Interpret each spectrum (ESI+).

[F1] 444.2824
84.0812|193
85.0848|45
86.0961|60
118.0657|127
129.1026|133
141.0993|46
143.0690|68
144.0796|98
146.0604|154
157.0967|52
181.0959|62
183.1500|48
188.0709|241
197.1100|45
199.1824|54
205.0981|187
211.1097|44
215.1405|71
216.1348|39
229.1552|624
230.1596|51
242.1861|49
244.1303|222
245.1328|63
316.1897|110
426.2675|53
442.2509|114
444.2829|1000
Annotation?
Likely formula C20H37N5O6 ([M+H]+, ion C20H38N5O6+). (p = 0.94). Observed at 1.5 min.
Annotated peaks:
- 444.2829 C20H38N5O6+ (precursor)
- 244.1303 C10H18N3O4+
- 242.1861 C12H24N3O2+
- 229.1552 C11H21N2O3+
- 216.1348 C9H18N3O3+
- 215.1405 C10H19N2O3+
- 205.0981 C11H13N2O2+
- 188.0709 C11H10NO2+
- 183.1500 C10H19N2O+
- 157.0967 C7H13N2O2+
- 146.0604 C9H8NO+
- 129.1026 C6H13N2O+
- 118.0657 C8H8N+
- 86.0961 C5H12N+
- 84.0812 C5H10N+

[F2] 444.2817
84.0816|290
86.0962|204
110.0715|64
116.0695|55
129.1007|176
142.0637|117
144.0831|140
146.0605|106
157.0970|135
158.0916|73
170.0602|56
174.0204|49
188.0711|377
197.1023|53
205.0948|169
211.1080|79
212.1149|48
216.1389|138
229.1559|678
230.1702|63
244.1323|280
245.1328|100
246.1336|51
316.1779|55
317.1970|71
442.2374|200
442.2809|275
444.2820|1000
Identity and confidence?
Likely formula C20H37N5O6 ([M+H]+, ion C20H38N5O6+). (p = 0.93). Observed at 1.5 min.
Annotated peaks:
- 444.2820 C20H38N5O6+ (precursor)
- 316.1779 C15H26NO6+ loss of C5H12N4
- 246.1336 C11H20NO5+ loss of C9H18N4O
- 229.1559 C11H21N2O3+
- 216.1389 C14H18NO+
- 212.1149 C8H14N5O2+
- 211.1080 C10H15N2O3+
- 197.1023 C7H17O6+
- 188.0711 C11H10NO2+
- 170.0602 C11H8NO+
- 157.0970 C7H13N2O2+
- 146.0605 C9H8NO+
- 110.0715 C5H8N3+
- 86.0962 C5H12N+
- 84.0816 C5H10N+

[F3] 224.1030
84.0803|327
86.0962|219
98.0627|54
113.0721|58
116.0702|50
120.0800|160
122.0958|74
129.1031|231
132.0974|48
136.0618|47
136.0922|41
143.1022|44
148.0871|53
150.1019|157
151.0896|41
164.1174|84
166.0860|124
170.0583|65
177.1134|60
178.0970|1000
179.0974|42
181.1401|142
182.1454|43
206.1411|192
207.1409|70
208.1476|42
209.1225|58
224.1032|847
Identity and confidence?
Ion formula probably C10H14N3O3+. Likely class: Carboxylic acids and derivatives. (p = 0.60). Observed at 1.2 min.
Annotated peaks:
- 224.1032 C10H14N3O3+ (precursor)
- 178.0970 C9H12N3O+ loss of CH2O2
- 166.0860 C9H12NO2+ loss of CH2N2O
- 150.1019 C8H12N3+ loss of C2H2O3
- 148.0871 C8H10N3+ loss of C2H4O3
- 122.0958 C8H12N+ loss of C2H2N2O3
- 120.0800 C8H10N+ loss of C2H4N2O3
- 116.0702 C5H10NO2+ loss of C5H4N2O
- 113.0721 C5H9N2O+ loss of C5H5NO2
- 84.0803 C5H10N+ loss of C5H4N2O3

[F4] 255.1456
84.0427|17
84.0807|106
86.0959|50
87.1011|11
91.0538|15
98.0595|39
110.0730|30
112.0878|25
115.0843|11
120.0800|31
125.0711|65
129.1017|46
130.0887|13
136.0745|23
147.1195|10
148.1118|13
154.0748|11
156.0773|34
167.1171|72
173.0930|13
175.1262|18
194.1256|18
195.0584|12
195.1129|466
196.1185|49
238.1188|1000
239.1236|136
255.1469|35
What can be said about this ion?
Likely formula C11H18N4O3 ([M+H]+, ion C11H19N4O3+). (p = 0.76). Observed at 1.0 min.
Chance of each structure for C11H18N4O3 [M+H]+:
- NC(=O)NCCCC1NC(=O)C2CCCN2C1=O (in silico) 22%
- something else 78%
Annotated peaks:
- 255.1469 C11H19N4O3+ (precursor)
- 238.1188 C11H16N3O3+ loss of NH3
- 195.1129 C10H15N2O2+ loss of CH4N2O
- 129.1017 C6H13N2O+ loss of C5H6N2O2
- 125.0711 C6H9N2O+ loss of C5H10N2O2
- 86.0959 C5H12N+ loss of C6H7N3O3
- 84.0807 C5H10N+ loss of C6H9N3O3

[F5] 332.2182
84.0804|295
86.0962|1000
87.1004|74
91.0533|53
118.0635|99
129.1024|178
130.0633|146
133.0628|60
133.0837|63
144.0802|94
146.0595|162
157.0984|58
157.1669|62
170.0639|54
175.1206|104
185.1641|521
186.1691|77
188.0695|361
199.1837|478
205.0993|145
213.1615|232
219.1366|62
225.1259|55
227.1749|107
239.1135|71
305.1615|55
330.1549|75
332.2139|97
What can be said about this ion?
Likely formula C15H29N3O5 ([M+H]+, ion C15H30N3O5+). (p = 0.96). Observed at 1.4 min.
Annotated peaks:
- 227.1749 C12H23N2O2+ loss of C3H7NO3
- 213.1615 C11H21N2O2+ loss of C4H9NO3
- 185.1641 C10H21N2O+ loss of C5H9NO4
- 157.0984 C7H13N2O2+ loss of C8H17NO3
- 146.0595 C9H8NO+ loss of C6H22N2O4
- 144.0802 C10H10N+ loss of C5H20N2O5
- 129.1024 C6H13N2O+
- 86.0962 C5H12N+
- 84.0804 C5H10N+

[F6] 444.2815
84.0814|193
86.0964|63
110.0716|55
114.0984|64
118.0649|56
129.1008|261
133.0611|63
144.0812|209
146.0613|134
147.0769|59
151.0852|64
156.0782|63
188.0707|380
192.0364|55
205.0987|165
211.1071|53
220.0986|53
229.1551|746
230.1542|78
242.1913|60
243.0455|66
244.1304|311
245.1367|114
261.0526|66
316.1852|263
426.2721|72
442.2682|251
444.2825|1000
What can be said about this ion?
Likely formula C20H37N5O6 ([M+H]+, ion C20H38N5O6+). (p = 0.94). Observed at 1.4 min.
Annotated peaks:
- 444.2825 C20H38N5O6+ (precursor)
- 426.2721 C20H36N5O5+ loss of H2O
- 244.1304 C10H18N3O4+
- 242.1913 C17H24N+
- 230.1542 C15H20NO+
- 229.1551 C11H21N2O3+
- 220.0986 C12H14NO3+
- 205.0987 C11H13N2O2+
- 188.0707 C11H10NO2+
- 147.0769 C5H11N2O3+
- 146.0613 C9H8NO+
- 144.0812 C10H10N+
- 133.0611 C4H9N2O3+
- 118.0649 C8H8N+
- 110.0716 C5H8N3+
- 86.0964 C5H12N+
- 84.0814 C5H10N+

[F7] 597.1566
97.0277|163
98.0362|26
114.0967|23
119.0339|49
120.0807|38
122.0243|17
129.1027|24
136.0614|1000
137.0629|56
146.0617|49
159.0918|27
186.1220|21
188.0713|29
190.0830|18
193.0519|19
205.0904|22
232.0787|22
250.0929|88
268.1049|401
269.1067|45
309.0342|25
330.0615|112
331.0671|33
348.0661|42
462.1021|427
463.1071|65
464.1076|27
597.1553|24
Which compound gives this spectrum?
Likely formula C20H25N10O10P ([M+H]+, ion C20H26N10O10P+). Likely class: Purine nucleotides. (p = 0.97). Observed at 1.5 min.
Chance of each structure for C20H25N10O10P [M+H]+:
- Nc1ncnc2c1ncn2C1OC(COP(=O)(O)OC2C(CO)OC(n3cnc4c(N)ncnc43)C2O)C(O)C1O 46%
- Nc1ncnc2c1ncn2C1OC(COP(=O)(O)OC2C(O)C(CO)OC2n2cnc3c(N)ncnc32)C(O)C1O 18%
- Nc1ncnc2c1ncn2C1OC(COP(=O)(O)OCC2OC(n3cnc4c(N)ncnc43)C(O)C2O)C(O)C1O 3%
- Nc1ncnc2c1ncn2C1OC(CO)C(OP(=O)(O)OC2C(CO)OC(n3cnc4c(N)ncnc43)C2O)C1O 3%
- something else 30%
Annotated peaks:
- 597.1553 C20H26N10O10P+ (precursor)
- 119.0339 C4H7O4+

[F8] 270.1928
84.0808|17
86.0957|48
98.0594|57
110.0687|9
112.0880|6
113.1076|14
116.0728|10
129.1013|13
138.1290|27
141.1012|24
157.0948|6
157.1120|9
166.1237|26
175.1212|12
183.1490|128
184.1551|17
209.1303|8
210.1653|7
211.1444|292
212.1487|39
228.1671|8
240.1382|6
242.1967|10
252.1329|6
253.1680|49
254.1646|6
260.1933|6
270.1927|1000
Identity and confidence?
Likely formula C12H23N5O2 ([M+H]+, ion C12H24N5O2+). Likely class: Carboxylic acids and derivatives. (p = 0.96). Observed at 1.7 min.
Chance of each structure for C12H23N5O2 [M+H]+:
- cyclo(L-Leu-Arg), CC(C)CC1NC(=O)C(CCCNC(=N)N)NC1=O 44%
- CCC(C)C1NC(=O)C(CCCNC(=N)N)NC1=O (in silico) 7%
- something else 49%
Annotated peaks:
- 270.1927 C12H24N5O2+ (precursor)
- 253.1680 C12H21N4O2+ loss of NH3
- 211.1444 C11H19N2O2+ loss of CH5N3
- 183.1490 C10H19N2O+ loss of C2H5N3O
- 166.1237 C10H16NO+ loss of C2H8N4O
- 138.1290 C9H16N+ loss of C3H8N4O2
- 113.1076 C6H13N2+ loss of C6H11N3O2
- 98.0594 C5H8NO+ loss of C7H16N4O
- 86.0957 C5H12N+ loss of C7H12N4O2
- 84.0808 C5H10N+ loss of C7H14N4O2

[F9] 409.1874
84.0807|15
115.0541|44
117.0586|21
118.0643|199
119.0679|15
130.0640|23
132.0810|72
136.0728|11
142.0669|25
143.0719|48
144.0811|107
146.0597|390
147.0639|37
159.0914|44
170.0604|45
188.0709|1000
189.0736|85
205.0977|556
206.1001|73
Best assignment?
The ion is C22H25N4O4+. Likely class: Indoles and derivatives. (p = 0.99). Observed at 1.3 min.
Annotated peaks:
- 205.0977 C11H13N2O2+
- 188.0709 C11H10NO2+
- 170.0604 C11H8NO+
- 159.0914 C10H11N2+
- 146.0597 C9H8NO+
- 144.0811 C10H10N+
- 132.0810 C9H10N+
- 118.0643 C8H8N+
- 115.0541 C9H7+

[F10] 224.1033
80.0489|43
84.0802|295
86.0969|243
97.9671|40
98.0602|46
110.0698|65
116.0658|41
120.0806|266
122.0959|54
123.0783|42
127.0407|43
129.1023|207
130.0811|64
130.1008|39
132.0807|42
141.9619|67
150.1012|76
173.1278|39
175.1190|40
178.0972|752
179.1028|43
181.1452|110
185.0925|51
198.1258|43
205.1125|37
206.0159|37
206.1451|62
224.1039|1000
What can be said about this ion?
Ion formula probably C10H14N3O3+. (p = 0.58). Observed at 1.1 min.
Chance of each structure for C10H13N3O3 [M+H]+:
- 2-(but-2-enoylamino)-3-(1H-imidazol-5-yl)propanoic acid, CC=CC(=O)NC(Cc1cnc[nH]1)C(=O)O (in silico) 12%
- something else 88%
Annotated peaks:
- 224.1039 C10H14N3O3+ (precursor)
- 185.0925 C8H13N2O3+ loss of C2HN
- 178.0972 C9H12N3O+ loss of CH2O2
- 132.0807 C9H10N+ loss of CH4N2O3
- 122.0959 C8H12N+ loss of C2H2N2O3
- 120.0806 C8H10N+ loss of C2H4N2O3
- 98.0602 C5H8NO+ loss of C5H6N2O2
- 84.0802 C5H10N+ loss of C5H4N2O3
- 80.0489 C5H6N+ loss of C5H8N2O3

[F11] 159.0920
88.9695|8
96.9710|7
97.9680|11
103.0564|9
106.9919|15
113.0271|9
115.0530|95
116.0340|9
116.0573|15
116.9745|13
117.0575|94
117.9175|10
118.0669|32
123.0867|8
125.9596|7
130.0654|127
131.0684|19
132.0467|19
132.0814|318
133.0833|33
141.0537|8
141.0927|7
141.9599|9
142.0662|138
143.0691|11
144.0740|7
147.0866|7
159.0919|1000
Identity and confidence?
Likely formula C10H10N2 ([M+H]+, ion C10H11N2+). Likely class: Indoles and derivatives. (p = 0.91). Observed at 1.3 min.
Chance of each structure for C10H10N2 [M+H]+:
- 1,2,3,4-tetrahydropyrrolo[2,3-b]indole, c1ccc2c3c([nH]c2c1)NCC3 39%
- 3-(aziridin-2-yl)-1H-indole, c1ccc2c(C3CN3)c[nH]c2c1 10%
- 2-(1H-indol-3-yl)ethanimine, N=CCc1c[nH]c2ccccc12 6%
- something else 45%
Annotated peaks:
- 159.0919 C10H11N2+ (precursor)
- 142.0662 C10H8N+ loss of NH3
- 132.0814 C9H10N+ loss of HCN
- 130.0654 C9H8N+ loss of CH3N
- 117.0575 C8H7N+•

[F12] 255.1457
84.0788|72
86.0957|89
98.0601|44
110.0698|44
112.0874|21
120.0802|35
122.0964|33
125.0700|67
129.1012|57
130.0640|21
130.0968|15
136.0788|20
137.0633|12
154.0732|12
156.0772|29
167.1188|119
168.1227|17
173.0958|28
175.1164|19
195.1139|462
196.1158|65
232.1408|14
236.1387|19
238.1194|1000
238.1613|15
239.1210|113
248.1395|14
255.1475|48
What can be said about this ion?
Likely formula C11H18N4O3 ([M+H]+, ion C11H19N4O3+). (p = 0.76). Observed at 1.0 min.
Chance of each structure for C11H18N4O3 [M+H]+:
- NC(=O)NCCCC1NC(=O)C2CCCN2C1=O (in silico) 22%
- something else 78%
Annotated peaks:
- 255.1475 C11H19N4O3+ (precursor)
- 238.1194 C11H16N3O3+ loss of NH3
- 195.1139 C10H15N2O2+ loss of CH4N2O
- 167.1188 C9H15N2O+ loss of C2H4N2O2
- 98.0601 C5H8NO+ loss of C6H11N3O2
- 86.0957 C5H12N+ loss of C6H7N3O3

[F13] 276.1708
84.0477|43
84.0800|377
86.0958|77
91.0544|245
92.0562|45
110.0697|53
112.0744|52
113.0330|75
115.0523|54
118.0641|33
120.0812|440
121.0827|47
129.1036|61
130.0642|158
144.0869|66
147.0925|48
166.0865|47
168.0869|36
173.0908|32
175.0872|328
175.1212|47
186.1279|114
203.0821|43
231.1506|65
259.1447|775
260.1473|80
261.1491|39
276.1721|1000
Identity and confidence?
The ion is C15H22N3O2+. Likely class: Carboxylic acids and derivatives. (p = 1.00). Observed at 1.2 min.
Chance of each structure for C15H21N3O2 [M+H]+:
- 3-(4-aminobutyl)-6-benzylpiperazine-2,5-dione, NCCCCC1NC(=O)C(Cc2ccccc2)NC1=O 41%
- something else 59%
Annotated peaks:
- 276.1721 C15H22N3O2+ (precursor)
- 259.1447 C15H19N2O2+ loss of NH3
- 231.1506 C14H19N2O+ loss of CH3NO
- 203.0821 C11H11N2O2+ loss of C4H11N
- 186.1279 C13H16N+ loss of C2H6N2O2
- 175.0872 C10H11N2O+ loss of C5H11NO
- 166.0865 C9H12NO2+ loss of C6H10N2
- 147.0925 C9H11N2+ loss of C6H11NO2
- 120.0812 C8H10N+ loss of C7H12N2O2
- 91.0544 C7H7+ loss of C8H15N3O2
- 86.0958 C5H12N+ loss of C10H10N2O2
- 84.0800 C5H10N+ loss of C10H12N2O2

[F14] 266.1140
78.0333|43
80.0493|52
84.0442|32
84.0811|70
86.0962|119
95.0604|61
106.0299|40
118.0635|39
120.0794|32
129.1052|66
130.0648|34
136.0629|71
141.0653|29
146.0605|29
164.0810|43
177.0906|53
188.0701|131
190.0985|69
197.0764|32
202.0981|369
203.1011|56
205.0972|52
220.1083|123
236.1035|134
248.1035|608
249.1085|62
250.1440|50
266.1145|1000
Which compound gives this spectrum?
Likely formula C12H15N3O4 ([M+H]+, ion C12H16N3O4+). (p = 0.86). Observed at 1.4 min.
Annotated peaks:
- 266.1145 C12H16N3O4+ (precursor)
- 248.1035 C12H14N3O3+ loss of H2O
- 236.1035 C11H14N3O3+ loss of CH2O
- 220.1083 C11H14N3O2+ loss of CH2O2
- 205.0972 C11H13N2O2+ loss of CH3NO2
- 202.0981 C11H12N3O+ loss of CH2O2 + H2O
- 190.0985 C10H12N3O+ loss of C2H4O3
- 188.0701 C11H10NO2+ loss of CH6N2O2
- 177.0906 C11H13O2+ loss of CH3N3O2
- 146.0605 C9H8NO+ loss of C3H8N2O3
- 141.0653 C6H9N2O2+ loss of C6H7NO2
- 136.0629 C7H8N2O+•
- 130.0648 C9H8N+ loss of C3H8N2O4
- 106.0299 C6H4NO+ loss of C6H12N2O3
- 95.0604 C5H7N2+ loss of C7H9NO4
- 86.0962 C5H12N+ loss of C7H4N2O4
- 84.0811 C5H10N+ loss of C7H6N2O4
- 84.0442 C4H6NO+ loss of C8H10N2O3
- 80.0493 C5H6N+ loss of C7H10N2O4
- 78.0333 C5H4N+ loss of C7H12N2O4

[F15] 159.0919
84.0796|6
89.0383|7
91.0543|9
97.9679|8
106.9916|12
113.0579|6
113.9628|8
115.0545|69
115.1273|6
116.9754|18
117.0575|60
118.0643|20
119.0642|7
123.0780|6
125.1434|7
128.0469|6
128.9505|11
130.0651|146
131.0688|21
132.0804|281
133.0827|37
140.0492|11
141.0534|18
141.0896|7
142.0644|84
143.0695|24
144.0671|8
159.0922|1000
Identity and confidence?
Likely formula C10H10N2 ([M+H]+, ion C10H11N2+). Likely class: Indoles and derivatives. (p = 0.91). Observed at 1.3 min.
Chance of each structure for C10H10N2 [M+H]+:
- 1,2,3,4-tetrahydropyrrolo[2,3-b]indole, c1ccc2c3c([nH]c2c1)NCC3 39%
- 3-(aziridin-2-yl)-1H-indole, c1ccc2c(C3CN3)c[nH]c2c1 10%
- 2-(1H-indol-3-yl)ethanimine, N=CCc1c[nH]c2ccccc12 6%
- something else 45%
Annotated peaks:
- 159.0922 C10H11N2+ (precursor)
- 142.0644 C10H8N+ loss of NH3
- 132.0804 C9H10N+ loss of HCN
- 130.0651 C9H8N+ loss of CH3N
- 117.0575 C8H7N+•
- 115.0545 C9H7+ loss of CH4N2

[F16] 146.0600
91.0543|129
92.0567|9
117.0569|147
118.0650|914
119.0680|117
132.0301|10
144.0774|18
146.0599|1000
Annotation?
The ion is C9H8NO+. (p = 1.00). Observed at 1.3 min.
Annotated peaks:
- 146.0599 C9H8NO+ (precursor)
- 118.0650 C8H8N+ loss of CO
- 117.0569 C8H7N+•
- 91.0543 C7H7+ loss of C2HNO

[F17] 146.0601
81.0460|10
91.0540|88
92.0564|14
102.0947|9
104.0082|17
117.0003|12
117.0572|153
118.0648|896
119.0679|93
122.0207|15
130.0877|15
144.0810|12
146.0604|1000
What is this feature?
The ion is C9H8NO+. May be an in-source fragment. (p = 1.00). Observed at 1.3 min.
Annotated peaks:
- 146.0604 C9H8NO+ (precursor)
- 118.0648 C8H8N+ loss of CO
- 117.0572 C8H7N+•
- 91.0540 C7H7+ loss of C2HNO

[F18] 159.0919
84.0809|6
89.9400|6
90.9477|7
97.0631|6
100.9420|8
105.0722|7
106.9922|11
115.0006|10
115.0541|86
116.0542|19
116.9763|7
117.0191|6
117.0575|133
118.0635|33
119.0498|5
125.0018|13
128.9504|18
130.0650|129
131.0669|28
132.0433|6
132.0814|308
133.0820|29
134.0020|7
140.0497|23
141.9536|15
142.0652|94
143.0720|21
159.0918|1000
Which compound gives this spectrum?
Likely formula C10H10N2 ([M+H]+, ion C10H11N2+). Likely class: Indoles and derivatives. (p = 0.92). Observed at 1.3 min.
Chance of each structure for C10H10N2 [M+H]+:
- 1,2,3,4-tetrahydropyrrolo[2,3-b]indole, c1ccc2c3c([nH]c2c1)NCC3 39%
- 3-(aziridin-2-yl)-1H-indole, c1ccc2c(C3CN3)c[nH]c2c1 10%
- 2-(1H-indol-3-yl)ethanimine, N=CCc1c[nH]c2ccccc12 6%
- something else 45%
Annotated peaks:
- 159.0918 C10H11N2+ (precursor)
- 142.0652 C10H8N+ loss of NH3
- 132.0814 C9H10N+ loss of HCN
- 130.0650 C9H8N+ loss of CH3N
- 117.0575 C8H7N+•
- 115.0541 C9H7+ loss of CH4N2

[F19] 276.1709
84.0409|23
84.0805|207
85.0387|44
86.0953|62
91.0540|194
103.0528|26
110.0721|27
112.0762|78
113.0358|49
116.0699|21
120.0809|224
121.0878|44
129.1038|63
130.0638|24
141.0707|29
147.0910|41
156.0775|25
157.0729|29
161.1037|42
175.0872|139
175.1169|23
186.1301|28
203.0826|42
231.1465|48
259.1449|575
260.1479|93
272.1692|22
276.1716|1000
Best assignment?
The ion is C15H22N3O2+. Likely class: Carboxylic acids and derivatives. (p = 1.00). Observed at 1.3 min.
Chance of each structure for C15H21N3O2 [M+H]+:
- 3-(4-aminobutyl)-6-benzylpiperazine-2,5-dione, NCCCCC1NC(=O)C(Cc2ccccc2)NC1=O 41%
- something else 59%
Annotated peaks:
- 276.1716 C15H22N3O2+ (precursor)
- 259.1449 C15H19N2O2+ loss of NH3
- 203.0826 C11H11N2O2+ loss of C4H11N
- 175.0872 C10H11N2O+ loss of C5H11NO
- 156.0775 C6H10N3O2+ loss of C9H12
- 147.0910 C9H11N2+ loss of C6H11NO2
- 141.0707 C11H9+ loss of C4H13N3O2
- 120.0809 C8H10N+ loss of C7H12N2O2
- 113.0358 C4H5N2O2+ loss of C11H17N
- 112.0762 C6H10NO+ loss of C9H12N2O
- 110.0721 C5H8N3+ loss of C10H14O2
- 91.0540 C7H7+ loss of C8H15N3O2
- 84.0805 C5H10N+ loss of C10H12N2O2

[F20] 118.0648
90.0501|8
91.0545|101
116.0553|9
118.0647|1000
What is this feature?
The ion is C8H8N+. (p = 1.00). Observed at 1.4 min.
Annotated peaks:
- 118.0647 C8H8N+ (precursor)
- 91.0545 C7H7+ loss of HCN

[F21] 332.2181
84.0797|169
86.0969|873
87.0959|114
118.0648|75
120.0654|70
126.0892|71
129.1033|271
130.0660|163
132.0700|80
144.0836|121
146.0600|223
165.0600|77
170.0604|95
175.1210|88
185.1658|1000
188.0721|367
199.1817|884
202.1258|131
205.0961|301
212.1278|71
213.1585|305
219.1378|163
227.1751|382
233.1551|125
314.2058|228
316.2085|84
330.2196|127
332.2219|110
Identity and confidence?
Likely formula C15H29N3O5 ([M+H]+, ion C15H30N3O5+). (p = 0.96). Observed at 1.4 min.
Annotated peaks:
- 332.2219 C15H30N3O5+ (precursor)
- 227.1751 C12H23N2O2+ loss of C3H7NO3
- 219.1378 C14H19O2+ loss of CH11N3O3
- 212.1278 C11H18NO3+ loss of C4H12N2O2
- 199.1817 C11H23N2O+ loss of C4H7NO4
- 185.1658 C10H21N2O+ loss of C5H9NO4
- 170.0604 C11H8NO+ loss of C4H22N2O4
- 146.0600 C9H8NO+ loss of C6H22N2O4
- 130.0660 C9H8N+
- 129.1033 C6H13N2O+
- 120.0654 C4H10NO3+
- 118.0648 C8H8N+
- 86.0969 C5H12N+

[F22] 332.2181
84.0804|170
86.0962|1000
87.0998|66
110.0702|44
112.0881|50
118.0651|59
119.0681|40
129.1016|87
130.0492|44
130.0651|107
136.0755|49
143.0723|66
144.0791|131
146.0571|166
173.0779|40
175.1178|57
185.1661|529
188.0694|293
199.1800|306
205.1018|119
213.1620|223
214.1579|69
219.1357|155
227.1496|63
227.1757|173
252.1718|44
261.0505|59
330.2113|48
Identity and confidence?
Likely formula C15H29N3O5 ([M+H]+, ion C15H30N3O5+). (p = 0.97). Observed at 1.4 min.
Annotated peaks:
- 252.1718 C13H22N3O2+ loss of C2H8O3
- 227.1757 C12H23N2O2+ loss of C3H7NO3
- 219.1357 C9H19N2O4+ loss of C6H11NO
- 199.1800 C11H23N2O+ loss of C4H7NO4
- 185.1661 C10H21N2O+ loss of C5H9NO4
- 146.0571 C4H8N3O3+ loss of C11H22O2
- 136.0755 C8H10NO+ loss of C7H20N2O4
- 130.0651 C9H8N+
- 130.0492 C5H8NO3+
- 129.1016 C6H13N2O+
- 118.0651 C8H8N+
- 86.0962 C5H12N+
- 84.0804 C5H10N+

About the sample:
Source: Eggerthella lenta
Instrument: maXis
Preparation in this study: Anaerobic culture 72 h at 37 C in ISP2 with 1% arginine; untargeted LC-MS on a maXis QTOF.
Method: maXis
Strain: 1356FAA
Medium: ISP2 with 1% arginine
Setting: anaerobic, 37 C
Time: 72 h
Dataset: UCSF E lenta cultures of 30 isolates
Accession: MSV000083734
